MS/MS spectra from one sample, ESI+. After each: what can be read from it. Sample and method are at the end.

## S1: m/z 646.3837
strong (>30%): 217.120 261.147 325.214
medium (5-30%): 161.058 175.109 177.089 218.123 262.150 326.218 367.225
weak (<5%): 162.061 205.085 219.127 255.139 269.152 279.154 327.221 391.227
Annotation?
Unassigned. RT = 8.2 min

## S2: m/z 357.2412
strong (>30%): 213.126 [C15H17O+] 321.220 [C23H29O+ loss of 2 H2O] 339.231 [C23H31O2+ loss of H2O] 357.241 [C23H33O3+ (precursor)]
medium (5-30%): 143.084 [C11H11+] 157.099 [C12H13+] 159.114 [C12H15+] 169.099 [C13H13+] 171.114 [C13H15+] 185.131 [C14H17+] 195.115 [C15H15+] 197.131 [C15H17+] 211.146 [C16H19+] 229.121 [C15H17O2+] 239.142 [C17H19O+] 267.172 [C19H23O+ loss of C4H10O2] 277.195 [C21H25+ loss of C2H8O3] 279.173 [C20H23O+ loss of C3H10O2] 279.208 [C21H27+ loss of C2H6O3] 293.225 [C22H29+ loss of CH2O2 + H2O] 311.235 [C22H31O+ loss of CH2O2] 340.236
Best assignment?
Ion formula C23H33O3+; adduct and structure open. Likely class: Steroids and steroid derivatives. RT = 4.5 min

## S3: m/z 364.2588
strong (>30%): 206.115 [C12H16NO2+]
medium (5-30%): 107.048 [C7H7O+] 120.079 [C8H10N+] 142.121 [C8H16NO+] 149.058 [C9H9O2+] 207.120 364.258 [C20H34N3O3+ (precursor)]
weak (<5%): 86.096 100.076 108.052 110.070 [C5H8N3+] 121.061 129.101 136.075 166.082 185.164 199.176 201.121 247.108 267.133 346.245 347.234
What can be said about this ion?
C20H34N3O3+; most likely C20H33N3O3 as [M+H]+. No structure assigned. RT = 2.9 min.
Chance of each structure for C20H33N3O3 [M+H]+: CCCC(=O)NCCCCNCCCNC(=O)CCc1ccc(O)cc1 (in silico): 17% | other: 83%

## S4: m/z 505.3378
strong (>30%): 86.095 [C5H12N+] 120.078 [C8H10N+] 180.099 [C10H14NO2+] 199.178 [C11H23N2O+] 227.172 [C12H23N2O2+] 279.168 [C15H23N2O3+]
medium (5-30%): 121.082 132.099 136.071 [C3H10N3O3+] 155.104 200.180 211.140 [C11H19N2O2+] 212.103 233.163 [C14H21N2O+] 261.157 [C15H21N2O2+] 280.170 303.170 [C17H23N2O3+] 325.181 [C15H25N4O4+] 345.142 353.244 [C24H33O2+]
weak (<5%): 103.052 [C8H7+] 425.302
Identity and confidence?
C27H45N4O5+; most likely C27H44N4O5 as [M+H]+. No structure assigned. Likely class: Polypeptides. RT = 4.1 min

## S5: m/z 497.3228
strong (>30%): 98.982 [H4O4P+] 155.008 [C3H8O5P+]
medium (5-30%): 173.017 229.045 [C6H14O7P+] 495.306 495.345
weak (<5%): 123.116 156.010 237.148
Identity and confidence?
Lipid LPG O-18:1 (C24H49O8P, [M+H]+); chains and positions are not fixed. RT = 7.7 min

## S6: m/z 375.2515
strong (>30%): 157.099 [C12H13+] 159.116 [C12H15+] 169.101 [C13H13+] 171.115 [C13H15+] 185.130 [C14H17+] 213.125 [C15H17O+] 231.136 321.220 [C23H29O+ loss of 3 H2O] 339.230 [C23H31O2+ loss of 2 H2O] 357.240 [C23H33O3+ loss of H2O]
medium (5-30%): 119.083 [C9H11+] 133.098 135.114 [C10H15+] 145.098 [C11H13+] 147.113 197.130 [C15H17+] 211.147 [C16H19+] 227.141 [C16H19O+] 269.187 [C19H25O+] 313.210 [C21H29O2+ loss of C2H6O2] 329.245 340.234
Best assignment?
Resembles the [M+H]+ spectrum of a known compound (CC(CCC(=O)O)C1CCC2C3C(=O)CC4CC(=O)CCC4(C)C3CCC12C, m/z 389.2686); the precursor differs by -CH2. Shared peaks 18, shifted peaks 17. Ion C23H35O4+, neutral C23H34O4. The scaffold is a hypothesis. RT = 4.3 min

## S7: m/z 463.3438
strong (>30%): 151.073 [C9H11O2+] 165.089 [C10H13O2+]
medium (5-30%): 149.095 [C10H13O+] 152.079 191.105 [C12H15O2+] 205.120 [C13H17O2+]
weak (<5%): 119.083 133.100 166.096 177.088 [C11H13O2+] 179.104 187.110 461.326
What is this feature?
Ion formula C28H47O5+; adduct and structure open. Likely class: Prenol lipids. RT = 7.5 min

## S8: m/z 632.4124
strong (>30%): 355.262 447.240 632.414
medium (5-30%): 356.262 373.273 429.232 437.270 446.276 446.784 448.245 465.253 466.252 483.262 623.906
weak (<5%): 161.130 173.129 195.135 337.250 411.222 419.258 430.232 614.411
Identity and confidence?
Unknown. RT = 5.0 min

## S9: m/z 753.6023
strong (>30%): 359.293 [C24H39O2+]
medium (5-30%): 135.115 [C10H15+] 149.130 [C11H17+] 163.145 [C12H19+] 177.161 [C13H21+] 195.136 [C12H19O2+] 209.151 [C13H21O2+] 249.184 [C16H25O2+] 263.198 [C17H27O2+] 323.272 [C24H35+] 341.283 [C24H37O+] 360.296
weak (<5%): 151.111 181.120 [C11H17O2+] 191.177 203.178 223.167 235.168 237.183 245.224 342.287 361.301
Identity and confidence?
Ion formula C48H81O6+; adduct and structure open. Likely class: Steroids and steroid derivatives. RT = 6.9 min

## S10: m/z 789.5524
strong (>30%): 341.246 [C23H33O2+] 359.257 [C23H35O3+]
medium (5-30%): 323.235 [C23H31O+] 342.249 360.260
weak (<5%): 231.136 281.225 324.238 343.253 361.262 377.268
Best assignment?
Ion formula C46H77O10+; adduct and structure open. Likely class: Steroids and steroid derivatives. RT = 4.8 min.
Chance of each structure for C23H38O5 [2M+H]+: Norcholic acid, CC(CC(=O)O)C1CCC2C3C(O)CC4CC(O)CCC4(C)C3CC(O)C12C: 30% | Noravicholic acid, CC(CC(=O)O)C1C(O)CC2C3C(O)CC4CC(O)CCC4(C)C3CCC21C: 15% | other: 55%

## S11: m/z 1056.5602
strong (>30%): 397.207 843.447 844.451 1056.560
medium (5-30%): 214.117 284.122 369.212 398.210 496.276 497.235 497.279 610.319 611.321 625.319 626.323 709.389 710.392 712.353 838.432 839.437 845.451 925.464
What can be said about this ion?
Not annotated. RT = 3.7 min

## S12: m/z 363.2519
strong (>30%): 107.085 [C8H11+] 145.097 147.115 [C11H15+] 159.115 [C12H15+] 161.131 [C12H17+] 173.131 [C13H17+] 253.193 [C19H25+] 254.198 281.226 [C21H29+ loss of CH6O4] 327.230 [C22H31O2+ loss of 2 H2O]
medium (5-30%): 109.099 [C8H13+] 119.084 [C9H11+] 121.098 133.102 149.130 [C11H17+] 157.098 [C12H13+] 185.130 [C14H17+] 199.147 [C15H19+] 241.190 271.204 [C19H27O+ loss of C3H8O3] 299.235 [C21H31O+ loss of CH2O2 + H2O] 309.220 [C22H29O+ loss of 3 H2O]
What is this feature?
C22H35O4+; most likely C22H34O4 as [M+H]+. No structure assigned. Likely class: Steroids and steroid derivatives. RT = 4.4 min.
Chance of each structure: Dinorhyocholic acid, CC(C(=O)O)C1CCC2C3C(O)C(O)C4CC(O)CCC4(C)C3CCC12C as [M+H-H2O]+: 12% | CC1C(=O)OC2CC3C4CCC5CC(O)C(O)CC5(C)C4CCC3(C)C21 as [M+H]+: 9% | CC(C(=O)O)C1CCC2C3CCC4CC(O)CCC4(C)C3C(=O)CC12C as [M+H]+: 8% | Dinoravicholic acid, CC(C(=O)O)C1C(O)CC2C3C(O)CC4CC(O)CCC4(C)C3CCC21C as [M+H-H2O]+: 7% | other: 64%

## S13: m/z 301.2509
strong (>30%): 109.099 [C8H13+] 121.100 [C9H13+] 135.114 [C10H15+] 145.097 147.113 149.130 [C11H17+] 161.129 [C12H17+] 173.130 [C13H17+] 175.146 [C13H19+] 283.241 [C21H31+ loss of H2O]
medium (5-30%): 95.085 [C7H11+] 105.068 [C8H9+] 107.084 [C8H11+] 119.083 [C9H11+] 133.098 [C10H13+] 159.117 [C12H15+] 163.145 [C12H19+] 187.145 [C14H19+] 189.162 [C14H21+] 201.161 [C15H21+] 227.177 [C17H23+ loss of C4H10O] 301.252 [C21H33O+ (precursor)]
Which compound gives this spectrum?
Ion formula C21H33O+; adduct and structure open. Likely class: Steroids and steroid derivatives. RT = 6.7 min

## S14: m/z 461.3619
strong (>30%): 165.089 [C10H13O2+]
medium (5-30%): 139.074 [C8H11O2+] 149.094 [C10H13O+] 163.110 [C11H15O+] 166.092 177.089 [C11H13O2+] 191.104 [C12H15O2+] 203.105 [C13H15O2+] 205.120 [C13H17O2+] 217.119 [C14H17O2+] 219.136 [C14H19O2+] 231.135 [C15H19O2+] 427.356 428.359
weak (<5%): 107.084 123.114 189.089 201.126 [C14H17O+] 233.154 275.198 289.214 [C19H29O2+] 345.275
Annotation?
Best ion formula, uncertain: C29H49O4+. RT = 8.3 min

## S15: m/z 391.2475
strong (>30%): 297.183 [C20H25O2+ loss of C3H10O3] 309.218 [C22H29O+ loss of CH6O4] 337.216 [C23H29O2+ loss of 3 H2O] 373.237 [C23H33O4+ loss of H2O]
medium (5-30%): 107.083 [C8H11+] 135.079 [C9H11O+] 145.098 [C11H13+] 159.114 [C12H15+] 163.108 183.114 [C14H15+] 185.132 [C14H17+] 197.129 [C15H17+] 201.126 [C14H17O+] 211.147 [C16H19+] 237.160 243.138 [C16H19O2+] 279.208 [C21H27+] 295.205 [C21H27O+ loss of C2H8O4] 319.206 345.236 [C22H33O3+ loss of CH2O2] 353.244 355.226 [C23H31O3+ loss of 2 H2O]
Annotation?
Ion formula C23H35O5+; adduct and structure open. RT = 4.3 min.
Chance of each structure for C23H34O5 [M+H]+: CC1C(=O)C23C4CC5C(C)(C)CCC(O)C56COC(CC1C2OC(C)(C)O4)C63: 7% | C=C1C(=O)C23C(O)CC4C(C)(C)CCC5OC(C)(C)OCC54C2CCC1C3O: 4% | other: 89%

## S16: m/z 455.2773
strong (>30%): 98.983 [H4O4P+] 155.008 [C3H8O5P+]
medium (5-30%): 135.082 149.094 [C10H13O+] 173.017 [C3H10O6P+] 175.109 [C12H15O+] 229.045 [C6H14O7P+] 313.272 [C19H37O3+] 455.274 [C21H44O8P+ (precursor)]
weak (<5%): 136.082 176.110
What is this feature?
C21H44O8P+; most likely C21H43O8P as [M+H]+. No structure assigned. Likely class: Glycerophospholipids. RT = 6.4 min

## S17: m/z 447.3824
strong (>30%): 149.094 [C10H13O+] 189.125 [C13H17O+]
medium (5-30%): 135.078 [C9H11O+] 150.098 175.110 [C12H15O+] 190.129 203.142 [C14H19O+] 445.254
weak (<5%): 109.098 121.101 [C9H13+] 163.106 163.149 204.152 278.285 282.274 411.361
Identity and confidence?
C29H51O3+; most likely C29H50O3 as [M+H]+. No structure assigned. Likely class: Prenol lipids. RT = 6.5 min.
Chance of each structure for C29H50O3 [M+H]+: 13-hydroxy-alpha-tocopherol, Cc1c(C)c2c(c(C)c1O)CCC(C)(CCCC(C)CCCC(C)CCCC(C)CO)O2: 7% | Cc1c(C)c2c(c(C)c1O)CCC(C)(CCCC(C)CCCC(C)CCCC(C)(C)O)O2: 5% | Tocopherylquinone, CC1=C(C)C(=O)C(CCC(C)(O)CCCC(C)CCCC(C)CCCC(C)C)=C(C)C1=O: 3% | other: 85%

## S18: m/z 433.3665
strong (>30%): 151.073 [C9H11O2+]
medium (5-30%): 152.077 191.104 [C12H15O2+]
weak (<5%): 123.080 150.065 165.089 177.090 192.107 205.120 [C13H17O2+] 206.123 414.350 433.369
Annotation?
C28H49O3+; most likely C28H48O3 as [M+H]+. No structure assigned. Likely class: Prenol lipids. RT = 8.8 min.
Chance of each structure for C28H48O3 [M+H]+: 13'-Hydroxy-gamma-tocopherol, Cc1c(O)cc2c(c1C)OC(C)(CCCC(C)CCCC(C)CCCC(C)CO)CC2: 30% | Cc1cc(O)c(C)c2c1OC(C)(CCCC(C)CCCC(C)CCCC(C)CO)CC2 (in silico): 4% | other: 66%

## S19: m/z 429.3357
strong (>30%): 151.073 [C9H11O2+] 165.089 [C10H13O2+] 191.105 [C12H15O2+]
medium (5-30%): 149.092 152.077 161.094 [C11H13O+] 163.111 [C11H15O+] 166.095 167.068 [C9H11O3+] 175.110 [C12H15O+] 177.089 [C11H13O2+] 189.125 [C13H17O+] 192.108 205.121 [C13H17O2+] 206.122 427.348 429.336 [C28H45O3+ (precursor)]
weak (<5%): 135.079 [C9H11O+] 137.094 [C9H13O+] 176.084 190.095 203.107
Which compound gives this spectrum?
Ion formula C28H45O3+; adduct and structure open. RT = 8.4 min.
Chance of each structure: 13'-Carboxy-gamma-tocopherol, Cc1c(O)cc2c(c1C)OC(C)(CCCC(C)CCCC(C)CCCC(C)C(=O)O)CC2 as [M+H-H2O]+: 14% | CC(C)=CCCC(C)=CCCC(C)=CCCC(C)(O)CCc1cc(O)c(C)c(C)c1O as [M+H]+: 5% | CC(C)=CCCC(C)=CCCC(C)=CCCC(C)(O)CCc1c(C)c(O)cc(C)c1O as [M+H]+: 4% | other: 77%

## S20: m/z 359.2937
strong (>30%): 95.085 [C7H11+] 107.083 [C8H11+] 109.100 [C8H13+] 121.100 [C9H13+] 135.115 [C10H15+] 149.130 [C11H17+] 163.146 [C12H19+] 195.135 [C12H19O2+] 359.293 [C24H39O2+ (precursor)]
medium (5-30%): 81.068 [C6H9+] 93.069 [C7H9+] 123.115 [C9H15+] 133.098 147.115 [C11H15+] 151.109 [C10H15O+] 161.131 [C12H17+] 175.145 [C13H19+] 177.125 [C12H17O+] 177.161 [C13H21+] 181.118 189.162 [C14H21+] 249.182 [C16H25O2+]
Best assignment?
Ion formula C24H39O2+; adduct and structure open. Likely class: Steroids and steroid derivatives. RT = 6.9 min

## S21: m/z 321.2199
strong (>30%): 169.099 [C13H13+] 195.114 [C15H15+] 213.126 [C15H17O+] 277.193 [C21H25+ loss of C2H4O]
medium (5-30%): 143.084 [C11H11+] 157.100 [C12H13+] 170.103 171.079 [C12H11O+] 171.115 [C13H15+] 183.114 [C14H15+] 185.131 [C14H17+] 197.129 [C15H17+] 209.130 [C16H17+] 214.128 223.146 [C17H19+ loss of C6H10O] 225.161 [C17H21+ loss of C6H8O] 239.142 [C17H19O+ loss of C6H10] 251.179 [C19H23+ loss of C4H6O] 278.197 279.206 [C21H27+ loss of C2H2O] 303.208 [C23H27+ loss of H2O] 321.219 [C23H29O+ (precursor)]
Annotation?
Ion formula C23H29O+; adduct and structure open. May be an in-source fragment. RT = 4.5 min

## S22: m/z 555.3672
strong (>30%): 197.077 [C10H13O4+]
medium (5-30%): 95.084 [C7H11+] 105.067 107.082 109.102 [C8H13+] 121.100 [C9H13+] 123.115 [C9H15+] 135.117 [C10H15+] 149.134 159.115 [C12H15+] 163.144 175.143 181.084 [C10H13O3+] 195.098 [C11H15O3+] 198.084 223.167 [C14H23O2+] 235.097 237.111 [C13H17O4+] 263.127 [C15H19O4+] 389.339 [C26H45O2+] 391.349 552.634
Best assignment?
Ion formula C34H51O6+; adduct and structure open. RT = 8.8 min

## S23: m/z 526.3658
strong (>30%): 142.024 [C2H9NO4P+]
medium (5-30%): 95.084 [C7H11+] 109.100 [C8H13+] 119.085 [C9H11+] 121.102 133.098 [C10H13+] 135.117 [C10H15+] 137.130 [C10H17+] 147.115 [C11H15+] 149.130 [C11H17+] 159.114 [C12H15+] 161.129 [C12H17+] 175.146 [C13H19+] 203.176 [C15H23+] 215.177 [C16H23+] 255.208 257.225 [C19H29+] 283.242 367.335 368.339 385.345 [C27H45O+] 386.354
Identity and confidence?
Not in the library, but it fragments like a known compound (CC(C)CCCC(C)C1CCC2C3CC=C4CC(OP(=O)(O)OCCN)CCC4(C)C3CCC12C) offset by +15.9949 = +O. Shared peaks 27, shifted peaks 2. That gives C29H52NO5P ([M+H]+). The link is tentative. RT = 5.7 min

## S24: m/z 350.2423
strong (>30%): 206.115 [C12H16NO2+]
medium (5-30%): 107.048 [C7H7O+] 128.105 [C7H14NO+] 149.057 [C9H9O2+] 207.119 350.243 [C19H32N3O3+ (precursor)]
weak (<5%): 112.112 129.098 136.074 150.059 185.163 202.191 277.185 332.232 333.217
What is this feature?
C19H32N3O3+; most likely C19H31N3O3 as [M+H]+. No structure assigned. RT = 2.5 min.
Chance of each structure for C19H31N3O3 [M+H]+: CCC(=O)NCCCCNCCCNC(=O)CCc1ccc(O)cc1 (in silico): 17% | other: 83%

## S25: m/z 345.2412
strong (>30%): 121.101 [C9H13+] 133.098 145.099 [C11H13+] 147.115 [C11H15+] 159.116 [C12H15+] 161.131 [C12H17+] 173.131 [C13H17+] 253.193 [C19H25+ loss of C3H8O3] 254.199 327.231 [C22H31O2+ loss of H2O]
medium (5-30%): 107.084 [C8H11+] 119.084 [C9H11+] 131.084 [C10H11+] 135.116 [C10H15+] 157.099 [C12H13+] 171.115 [C13H15+] 185.130 [C14H17+] 197.131 [C15H17+] 199.146 [C15H19+] 241.194 [C18H25+] 271.205 [C19H27O+ loss of C3H6O2] 281.225 [C21H29+ loss of CH2O2 + H2O]
What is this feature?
Ion formula C22H33O3+; adduct and structure open. RT = 4.4 min.
Chance of each structure: Dinorhyocholic acid, CC(C(=O)O)C1CCC2C3C(O)C(O)C4CC(O)CCC4(C)C3CCC12C as [M+H-2H2O]+: 17% | CC1C(=O)OC2CC3C4CCC5CC6OC6CC5(C)C4CCC3(C)C21 as [M+H]+: 9% | CC1C(=O)OC2CC3C4CCC5CC(O)C(O)CC5(C)C4CCC3(C)C21 as [M+H-H2O]+: 7% | CC(C(=O)O)C1CCC2C3CC(=O)C45CC4CCC5(C)C3CCC12C as [M+H]+: 4% | CC1C(=O)OC2CC3C4CCC5CC(=O)CCC5(C)C4CCC3(C)C21 as [M+H]+: 4% | other: 59%

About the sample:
Species: Mus musculus
MS platform: impact
Sample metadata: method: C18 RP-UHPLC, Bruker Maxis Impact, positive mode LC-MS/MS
